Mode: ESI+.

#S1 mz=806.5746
806.570 999 precursor
184.072 448 C9H12O4+•
627.040 57
521.409 51 C32H58O3P+
359.064 49
266.996 42
506.105 41
431.087 35
282.055 30
223.169 23 C14H23O2+
87.043 23
523.478 18
562.950 12
664.624 11
-> phosphatidylcholine; PC 38:6; C46H80NO8P; [M+H]+. It comes off at 433 s.

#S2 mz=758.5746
184.074 999 C5H15NO4P+
104.999 395
161.098 376
758.571 296 precursor
686.436 282
221.117 234 C13H17O3+
565.283 184
185.075 155
496.345 118
611.427 49
-> PC 34:2, C42H80NO8P, [M+H]+; phosphatidylcholine by its class-specific fragments. Only the total of carbons and double bonds is known. It comes off at 590 s.

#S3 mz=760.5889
184.074 999 C5H15NO4P+
89.057 495
367.243 379 C28H31+
760.580 305 precursor
87.042 178
98.983 81 H4O4P+
604.540 72 C35H75NO4P+ (loss of C7H8O4)
726.423 38
547.332 26
-> Fragments are those of a phosphatidylcholine. Mass fits PC 34:1, C42H82NO8P, as [M+H]+. It comes off at 699 s.

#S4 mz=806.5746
184.073 999 C5H15NO4P+
806.576 229 precursor
166.062 124 C5H13NO3P+
456.306 123 C21H47NO7P+
433.262 62
419.277 56 C25H39O5+
291.136 54
686.437 47
-> [M+H]+ of PC 38:6, C46H80NO8P (rule-based lipid annotation). It comes off at 727 s.

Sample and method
Instrument: 6560 Q-TOF LC/MS
Study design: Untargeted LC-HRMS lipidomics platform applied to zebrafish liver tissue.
Sample: run type: pooled QC
Study: Lipidomics of zebrafish liver tissues
